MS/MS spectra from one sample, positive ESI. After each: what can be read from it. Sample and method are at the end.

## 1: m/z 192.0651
146.0600(1.00) "C9H8NO+ (loss of CH2O2)"; 133.1010(0.33); 192.0653(0.16) "precursor"; 147.0631(0.13); 91.0542(0.06) "C7H7+ (loss of C3H3NO3)"; 133.0647(0.06) "C9H9O+ (loss of CHNO2)"; 128.0191(0.05)
Annotation?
Likely formula C10H9NO3 ([M+H]+, ion C10H10NO3+). Estimated probability 0.98. Observed at 1.9 min.
Ranked candidates for C10H9NO3 [M+H]+: 5-hydroxyindole-3-acetic acid, O=C(O)Cc1c[nH]c2ccc(O)cc12 (0.43); (2-oxo-2,3-dihydro-1H-indol-3-yl)acetic acid, O=C(O)CC1C(O)=Nc2ccccc21 (0.12); not listed (0.45)

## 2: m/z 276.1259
163.0754(1.00) "C10H11O2+ (loss of C2H11NO2S)"; 181.0859(0.95) "C10H13O3+ (loss of C2H9NOS)"; 259.0996(0.84) "C12H19O4S+ (loss of NH3)"; 135.0804(0.77) "C9H11O+ (loss of C3H11NO3S)"; 199.0964(0.58) "C10H15O4+ (loss of C2H7NS)"; 276.1266(0.25) "precursor"; 121.0648(0.25) "C8H9O+ (loss of C4H13NO3S)"; 93.0699(0.22) "C7H9+ (loss of C5H13NO4S)"; 153.0910(0.20) "C9H13O2+ (loss of C3H9NO2S)"; 117.0698(0.15) "C9H9+ (loss of C3H13NO4S)"; 260.1029(0.14); 182.0894(0.13); 164.0788(0.12); 91.0543(0.08) "C7H7+ (loss of C5H15NO4S)"; 136.0837(0.07); 107.0856(0.07) "C8H11+ (loss of C4H11NO4S)"; 200.0999(0.07); 107.0491(0.06) "C7H7O+ (loss of C5H15NO3S)"; 145.0651(0.05) "C10H9O+ (loss of C2H13NO3S)"; 241.0884(0.05) "C12H17O3S+ (loss of H2O + NH3)"; 213.0580(0.04) "C10H13O3S+ (loss of C2H9NO)"; 171.0477(0.04); 79.0543(0.03)
Which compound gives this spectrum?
The ion is C12H22NO4S+. Estimated probability 0.99. Observed at 2.0 min.

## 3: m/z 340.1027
164.0706(1.00) "C9H10NO2+ (loss of C6H8O6)"; 340.1027(0.11) "precursor"; 165.0741(0.10); 85.0285(0.09) "C4H5O2+"; 113.0232(0.07) "C5H5O3+"; 141.0181(0.05) "C6H5O4+ (loss of C9H13NO4)"; 73.0287(0.03); 159.0289(0.03)
What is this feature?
The ion is C15H18NO8+. Class: Organooxygen compounds. Estimated probability 1.00. Observed at 1.9 min.

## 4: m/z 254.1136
76.0395(1.00) "C2H6NO2+ (loss of C9H10N2O2)"; 91.0542(0.54) "C7H7+ (loss of C4H9N3O4)"; 194.0811(0.42) "C10H12NO3+ (loss of CH4N2O)"; 195.0845(0.06); 92.0575(0.05)
Which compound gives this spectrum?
Formula only (level 4): ion C11H16N3O4+; adduct uncertain. Observed at 1.7 min.

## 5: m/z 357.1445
164.0706(1.00) "C9H10NO2+ (loss of C10H11NO3)"; 76.0395(0.29) "C2H6NO2+"; 194.0810(0.20) "C10H12NO3+ (loss of C9H9NO2)"; 91.0541(0.17) "C7H7+"; 180.1375(0.16); 165.0741(0.09); 155.1178(0.04); 245.1129(0.04); 180.1014(0.04); 162.0541(0.03); 74.0967(0.03)
Which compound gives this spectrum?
The ion is C19H21N2O5+. Estimated probability 0.96. Observed at 1.7 min.

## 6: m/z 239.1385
105.0336(1.00) "C7H5O+ (loss of C5H14N2O2)"; 76.0396(0.59) "C2H6NO2+ (loss of C10H13NO)"; 180.0659(0.31) "C9H10NO3+ (loss of C3H9N)"; 165.0905(0.26) "C10H13O2+ (loss of C2H6N2O)"; 137.0960(0.23) "C9H13O+ (loss of C3H6N2O2)"; 91.0542(0.21) "C7H7+ (loss of C5H12N2O3)"; 194.0818(0.12) "C10H12NO3+ (loss of C2H7N)"; 222.1125(0.12) "C12H16NO3+ (loss of NH3)"; 61.0402(0.07); 164.0706(0.06) "C9H10NO2+ (loss of C3H9NO)"; 193.0849(0.06); 92.0576(0.05); 135.0806(0.05) "C9H11O+ (loss of C3H8N2O2)"; 121.1014(0.05) "C9H13+ (loss of C3H6N2O3)"; 165.0188(0.05); 93.0697(0.04) "C7H9+ (loss of C5H10N2O3)"; 105.0696(0.04) "C8H9+ (loss of C4H10N2O3)"; 147.0804(0.04); 119.0857(0.04); 122.0599(0.04); 170.0083(0.03)
Identity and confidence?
Likely formula C12H15NO3 ([M+NH4]+, ion C12H19N2O3+). Estimated probability 0.86. Observed at 1.7 min.

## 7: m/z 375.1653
181.1223(1.00) "C11H17O2+ (loss of C6H10O7)"; 121.1012(0.71) "C9H13+"; 199.1323(0.32) "C11H19O3+ (loss of C6H8O6)"; 182.1261(0.14); 163.1118(0.04) "C11H15O+"; 148.0041(0.04); 85.0287(0.04) "C4H5O2+"; 135.1166(0.04); 141.0183(0.04); 74.0967(0.03)
What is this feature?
Likely formula C17H26O9 ([M+H]+, ion C17H27O9+). Estimated probability 0.94. Observed at 1.8 min.

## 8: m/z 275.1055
116.0706(1.00) "C5H10NO2+ (loss of C6H9NO2S)"; 70.0655(0.20) "C4H8N+"; 104.0528(0.19) "C4H10NS+ (loss of C7H9NO4)"; 117.0742(0.05); 56.0500(0.04) "C3H6N+"; 247.1105(0.04) "C10H19N2O3S+ (loss of CO)"
Identity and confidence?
Likely formula C11H18N2O4S ([M+H]+, ion C11H19N2O4S+). Estimated probability 0.99. Observed at 1.9 min.
Ranked candidates for C11H18N2O4S [M+H]+: CSCCC(NC=O)C(=O)N1CCCC1C(=O)O (in silico) (0.23); not listed (0.77)

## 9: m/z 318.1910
318.1908(1.00) "precursor"; 85.0285(0.47) "C4H5O2+"; 175.0967(0.43) "C8H15O4+ (loss of C7H13NO2)"; 157.0862(0.20) "C8H13O3+ (loss of C7H15NO3)"; 259.1173(0.17) "C12H19O6+ (loss of C3H9N)"; 60.0813(0.12) "C3H10N+"; 148.1114(0.11) "C10H14N+ (loss of C5H14O6)"; 111.0805(0.10) "C7H11O+"; 139.0753(0.08) "C8H11O2+ (loss of C7H17NO4)"; 83.0856(0.08) "C6H11+"; 241.1066(0.06) "C12H17O5+ (loss of C3H11NO)"; 84.0807(0.06) "C5H10N+"; 86.0968(0.03) "C5H12N+"; 95.0857(0.03) "C7H11+"; 130.0865(0.03) "C6H12NO2+ (loss of C9H16O4)"; 213.1119(0.03) "C11H17O4+ (loss of C4H11NO2)"; 164.0381(0.02); 69.0702(0.02) "C5H9+"; 85.0651(0.02) "C5H9O+"; 125.0966(0.02) "C8H13O+ (loss of C7H15NO5)"; 121.0647(0.02) "C8H9O+ (loss of C7H19NO5)"; 126.0915(0.02) "C7H12NO+ (loss of C8H16O5)"; 260.1213(0.02); 129.0911(0.02) "C7H13O2+ (loss of C8H15NO4)"; 86.0322(0.02); 128.0711(0.02); 253.1422(0.02); 61.0400(0.02)
What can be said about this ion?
acylcarnitine; CAR 8:1;O2; C15H27NO6; [M+H]+. Only the carbons, unsaturation and extra oxygens of the chain are known. Observed at 1.9 min.

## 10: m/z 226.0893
162.0913(1.00) "C10H12NO+ (loss of CH4OS)"; 107.0491(0.86) "C7H7O+ (loss of C4H9NOS)"; 149.0598(0.52) "C9H9O2+ (loss of C2H7NS)"; 167.0704(0.15); 163.0027(0.14); 163.0950(0.13); 91.0541(0.13) "C7H7+ (loss of C4H9NO2S)"; 90.0373(0.12) "C3H8NS+ (loss of C8H8O2)"; 144.9918(0.07); 165.0739(0.07) "C10H13S+ (loss of CH3NO2)"; 84.9597(0.06); 191.1062(0.05); 61.0402(0.05); 108.0468(0.04); 150.0632(0.04); 208.0973(0.03); 93.0698(0.03)
What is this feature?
Likely formula C11H15NO2S ([M+H]+, ion C11H16NO2S+). Estimated probability 0.96. Observed at 1.8 min.

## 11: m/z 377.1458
377.1456(1.00) "precursor"; 243.0876(0.89) "C12H11N4O2+ (loss of C5H10O4)"; 244.0910(0.12); 69.0338(0.10) "C4H5O+"; 99.0441(0.08) "C5H7O2+"; 57.0340(0.06) "C3H5O+"; 172.0870(0.05) "C10H10N3+"; 359.1343(0.04) "C17H19N4O5+ (loss of H2O)"; 81.0337(0.04) "C5H5O+"; 216.0771(0.03) "C11H10N3O2+ (loss of C6H11NO4)"; 75.0443(0.03) "C3H7O2+"; 71.0495(0.03) "C4H7O+"
What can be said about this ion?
Neutral formula C17H20N4O6 ([M+H]+); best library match Riboflavin, SMILES Cc1cc2nc3c(=O)[nH]c(=O)nc-3n(CC(O)C(O)C(O)CO)c2cc1C. Observed at 2.0 min.

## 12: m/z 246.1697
210.1488(1.00) "C12H20NO2+ (loss of 2 H2O)"; 228.1594(0.53) "C12H22NO3+ (loss of H2O)"; 192.1382(0.34) "C12H18NO+ (loss of 3 H2O)"; 227.0852(0.33); 198.1487(0.33) "C11H20NO2+ (loss of CH4O2)"; 168.1019(0.25) "C9H14NO2+ (loss of C3H10O2)"; 133.1011(0.16) "C10H13+ (loss of C2H11NO4)"; 211.1522(0.14); 147.1167(0.12) "C11H15+ (loss of CH9NO4)"; 186.1119(0.10) "C9H16NO3+ (loss of C3H8O)"; 193.1221(0.10) "C12H17O2+ (loss of 2 H2O + NH3)"; 95.0855(0.10) "C7H11+ (loss of C5H13NO4)"; 175.1115(0.10) "C12H15O+ (loss of H9NO3)"; 81.0700(0.09) "C6H9+ (loss of C6H15NO4)"; 94.0652(0.09) "C6H8N+ (loss of C6H16O4)"; 229.1625(0.09); 246.1699(0.08) "precursor"; 60.0448(0.08) "C2H6NO+ (loss of C10H18O3)"; 56.0500(0.08) "C3H6N+ (loss of C9H18O4)"; 180.1383(0.08) "C11H18NO+ (loss of CH6O3)"; 91.0541(0.08) "C7H7+ (loss of C5H17NO4)"; 211.1325(0.08) "C12H19O3+ (loss of H2O + NH3)"; 157.1015(0.08) "C12H13+ (loss of H11NO4)"; 164.1432(0.07) "C11H18N+ (loss of CH6O4)"; 95.0492(0.07) "C6H7O+ (loss of C6H17NO3)"; 119.0854(0.07) "C9H11+ (loss of C3H13NO4)"; 82.0653(0.06) "C5H8N+ (loss of C7H16O4)"; 86.0965(0.06) "C5H12N+ (loss of C7H12O4)"
Which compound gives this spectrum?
The ion is C12H24NO4+. Estimated probability 1.00. Observed at 1.9 min.

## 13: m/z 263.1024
157.0761(1.00) "C10H9N2+ (loss of C3H6O4)"; 175.0865(0.52) "C10H11N2O+ (loss of C3H4O3)"; 116.0706(0.31) "C5H10NO2+ (loss of C8H5NO2)"; 221.0921(0.30) "C11H13N2O3+ (loss of C2H2O)"; 203.0812(0.25) "C11H11N2O2+ (loss of C2H4O2)"; 120.0807(0.24) "C8H10N+ (loss of C5H5NO4)"; 158.0603(0.14) "C10H8NO+ (loss of C3H7NO3)"; 245.0921(0.13) "C13H13N2O3+ (loss of H2O)"; 158.0797(0.12); 217.0970(0.10) "C12H13N2O2+ (loss of CH2O2)"; 263.1027(0.09) "precursor"; 130.0649(0.09) "C9H8N+ (loss of C4H7NO4)"; 130.0500(0.08) "C5H8NO3+ (loss of C8H7NO)"; 176.0900(0.06); 152.0704(0.05) "C8H10NO2+ (loss of C5H5NO2)"; 186.0577(0.05); 222.0949(0.04); 204.0854(0.03); 70.0654(0.03)
What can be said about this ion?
Likely formula C13H14N2O4 ([M+H]+, ion C13H15N2O4+). Class: Indoles and derivatives. Estimated probability 0.97. Observed at 1.7 min.
Ranked candidates for C13H14N2O4 [M+H]+: CC(=O)N1C(C(=O)O)CC2(O)c3ccccc3NC12 (0.40); 2-acetamido-3-(2-oxo-1,3-dihydroindol-3-yl)propanoic acid, CC(=O)NC(CC1C(=O)Nc2ccccc21)C(=O)O (0.16); not listed (0.44)

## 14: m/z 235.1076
76.0395(1.00) "C2H6NO2+ (loss of C10H9NO)"; 91.0542(0.67) "C7H7+ (loss of C5H8N2O3)"; 194.0811(0.23) "C10H12NO3+ (loss of C2H3N)"; 92.0575(0.05); 195.0846(0.03)
Identity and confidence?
The ion is C12H15N2O3+. Class: Carboxylic acids and derivatives. Estimated probability 0.98. Observed at 1.7 min.

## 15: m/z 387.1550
76.0396(1.00) "C2H6NO2+"; 194.0812(0.59) "C10H12NO3+ (loss of C10H11NO3)"; 91.0543(0.49) "C7H7+"; 195.0847(0.07); 92.0576(0.03)
What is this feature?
The ion is C20H23N2O6+. Class: Carboxylic acids and derivatives. Estimated probability 0.98. Observed at 1.7 min.

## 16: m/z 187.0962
123.0804(1.00) "C8H11O+ (loss of CH2O2 + H2O)"; 95.0855(0.31) "C7H11+ (loss of C2H4O4)"; 81.0700(0.24) "C6H9+ (loss of C3H6O4)"; 151.0755(0.18) "C9H11O2+ (loss of 2 H2O)"; 141.0910(0.17) "C8H13O2+ (loss of CH2O2)"; 187.0963(0.12) "precursor"; 146.0602(0.11); 124.0837(0.11); 170.1176(0.11); 105.0699(0.11) "C8H9+ (loss of CH6O4)"; 79.0544(0.10) "C6H7+ (loss of C3H8O4)"; 169.0859(0.10) "C9H13O3+ (loss of H2O)"; 142.1226(0.06); 76.0396(0.04); 85.0649(0.04); 104.0453(0.03); 133.1009(0.03); 71.0493(0.03)
Which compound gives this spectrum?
The ion is C9H15O4+. Estimated probability 1.00. Observed at 1.9 min.

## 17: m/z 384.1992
162.0550(1.00) "C9H8NO2+"; 338.0869(0.22); 384.2021(0.12) "precursor"; 85.0285(0.08) "C4H5O2+"; 135.0805(0.08) "C9H11O+"; 163.0584(0.08); 339.0898(0.06); 134.0600(0.05) "C8H8NO+"; 113.0233(0.04) "C5H5O3+"
Annotation?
The ion is C17H31NNaO7+. This ion alone may not settle the call. Estimated probability 0.90. Observed at 1.7 min.

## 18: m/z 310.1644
310.1641(1.00) "precursor"; 292.1535(0.31) "C16H22NO4+ (loss of H2O)"; 274.1438(0.09) "C16H20NO3+ (loss of 2 H2O)"; 246.1496(0.05) "C15H20NO2+ (loss of CH2O2 + H2O)"; 293.1585(0.05); 130.0494(0.04) "C5H8NO3+ (loss of C11H16O2)"; 245.0115(0.04); 293.1317(0.02); 264.1599(0.02) "C15H22NO3+ (loss of CH2O2)"; 269.1331(0.01); 67.0545(0.01) "C5H7+"; 190.0854(0.01) "C11H12NO2+ (loss of C5H12O3)"; 173.0626(0.01); 231.0983(0.01); 81.0699(0.01) "C6H9+"; 61.0401(0.01); 293.1041(0.01); 69.0702(0.01) "C5H9+"; 162.0916(0.01) "C10H12NO+ (loss of C6H12O4)"; 269.1721(0.01); 270.2784(0.01); 134.0965(0.01); 61.8949(0.01); 146.0607(0.01); 124.0867(0.01); 99.0440(0.01); 286.7313(0.01); 85.0648(0.01)
Identity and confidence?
The ion is C16H24NO5+. Estimated probability 0.99. Observed at 2.0 min.

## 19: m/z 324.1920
130.0499(1.00) "C5H8NO3+ (loss of C11H18N2O)"; 324.1902(0.68) "precursor"; 162.0553(0.32) "C9H8NO2+ (loss of C7H18N2O2)"; 236.1757(0.24) "C13H22N3O+ (loss of C3H4O3)"; 165.0911(0.24) "C10H13O2+ (loss of C6H13N3O2)"; 109.1012(0.23) "C8H13+"; 197.1169(0.23) "C11H17O3+ (loss of C5H9N3O)"; 305.1475(0.19); 186.0519(0.18) "C6H8N3O4+ (loss of C10H18)"; 175.0867(0.18) "C10H11N2O+ (loss of C6H15NO3)"; 157.0758(0.17) "C10H9N2+ (loss of C6H17NO4)"; 110.0711(0.16) "C5H8N3+"; 84.0443(0.15) "C4H6NO+"; 282.1803(0.15) "C14H24N3O3+ (loss of C2H2O)"; 61.0402(0.14); 198.1850(0.08) "C12H24NO+ (loss of C4H2N2O3)"; 266.0109(0.08); 278.1859(0.08) "C15H24N3O2+ (loss of CH2O2)"; 246.0784(0.08); 123.0806(0.07) "C8H11O+"; 122.0271(0.06); 158.0634(0.06); 134.0595(0.06) "C8H8NO+ (loss of C8H18N2O3)"; 67.0545(0.06) "C5H7+"; 245.0909(0.05); 164.0375(0.05); 261.1130(0.05); 141.0164(0.05)
Best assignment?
Ion formula probably C16H26N3O4+. Estimated probability 0.51. Observed at 1.8 min.

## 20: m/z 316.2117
102.0914(1.00) "C5H12NO+"; 316.2116(0.62) "precursor"; 123.1169(0.20) "C9H15+ (loss of C7H15NO5)"; 62.0604(0.06) "C2H8NO+"; 103.0944(0.04); 81.0700(0.04); 84.0809(0.04)
Identity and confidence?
Likely formula C16H29NO5 ([M+H]+, ion C16H30NO5+). Class: Fatty Acyls. Estimated probability 0.91. Observed at 1.7 min.
Ranked candidates for C16H29NO5 [M+H]+: COC(=O)CCC(=O)OCCN1C(C)(C)CC(O)CC1(C)C (0.11); CC1(C)CC(OC(=O)CCCC(=O)O)CC(C)(C)N1CCO (in silico) (0.03); COC(=O)CCC(=O)OC1CC(C)(C)N(CCO)C(C)(C)C1 (in silico) (0.03); not listed (0.83)

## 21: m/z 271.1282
166.0864(1.00) "C9H12NO2+ (loss of C3H7NO3)"; 128.0706(0.56) "C6H10NO2+ (loss of C6H9NO3)"; 84.0809(0.27) "C5H10N+ (loss of C7H9NO5)"; 271.1277(0.25) "precursor"; 122.0964(0.17) "C8H12N+ (loss of C4H7NO5)"; 130.0863(0.13) "C6H12NO2+ (loss of C6H7NO3)"; 229.1184(0.12) "C10H17N2O4+ (loss of C2H2O)"; 211.1083(0.12) "C10H15N2O3+ (loss of C2H4O2)"; 167.0895(0.12); 227.1390(0.11) "C11H19N2O3+ (loss of CO2)"; 135.0438(0.07) "C8H7O2+ (loss of C4H12N2O3)"; 185.1284(0.07) "C9H17N2O2+ (loss of C3H2O3)"; 82.0651(0.06) "C5H8N+ (loss of C7H11NO5)"; 70.0654(0.06) "C4H8N+"; 207.1001(0.06); 139.1231(0.05) "C8H15N2+ (loss of C4H4O5)"; 96.0809(0.05) "C6H10N+ (loss of C6H9NO5)"; 129.0737(0.04); 126.0913(0.04) "C7H12NO+ (loss of C5H7NO4)"; 235.1328(0.04); 224.0919(0.03)
Identity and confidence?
Best formula C12H18N2O5 as [M+H]+; not identified further. Observed at 2.0 min.

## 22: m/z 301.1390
168.1019(1.00) "C9H14NO2+ (loss of C4H7NO4)"; 196.0969(0.67) "C10H14NO3+ (loss of C3H7NO3)"; 84.0809(0.50) "C5H10N+"; 110.0965(0.47) "C7H12N+ (loss of C6H9NO6)"; 301.1385(0.46) "precursor"; 273.1444(0.40) "C12H21N2O5+ (loss of CO)"; 128.0706(0.30) "C6H10NO2+ (loss of C7H11NO4)"; 130.0863(0.29) "C6H12NO2+ (loss of C7H9NO4)"; 130.0653(0.18) "C9H8N+ (loss of C4H13NO6)"; 231.1337(0.18) "C10H19N2O4+ (loss of C3H2O2)"; 241.1180(0.17) "C11H17N2O4+ (loss of C2H4O2)"; 269.1125(0.15) "C12H17N2O5+ (loss of CH4O)"; 126.0915(0.12) "C7H12NO+ (loss of C6H9NO5)"; 223.1082(0.12) "C11H15N2O3+ (loss of C2H6O3)"; 259.1281(0.11) "C11H19N2O5+ (loss of C2H2O)"; 162.0552(0.10) "C9H8NO2+ (loss of C4H13NO4)"; 169.1053(0.10); 164.0708(0.10) "C9H10NO2+ (loss of C4H11NO4)"; 197.1002(0.10); 61.0401(0.09); 154.0862(0.08) "C8H12NO2+ (loss of C5H9NO4)"; 136.0754(0.08) "C8H10NO+ (loss of C5H11NO5)"; 114.0548(0.07) "C5H8NO2+ (loss of C8H13NO4)"; 116.0706(0.07) "C5H10NO2+ (loss of C8H11NO4)"; 172.0970(0.07) "C8H14NO3+ (loss of C5H7NO3)"; 100.0756(0.07) "C5H10NO+"; 197.1283(0.06) "C10H17N2O2+ (loss of C3H4O4)"; 283.1652(0.06)
What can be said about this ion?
The ion is C13H21N2O6+. Class: Carboxylic acids and derivatives. Estimated probability 0.99. Observed at 1.8 min.

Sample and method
Organism or sample type: Rattus norvegicus
Instrument: Q Exactive
Preparation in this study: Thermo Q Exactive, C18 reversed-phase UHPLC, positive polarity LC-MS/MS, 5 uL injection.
Method: C18 RP-UHPLC, Q Exactive, positive mode
Material: urine
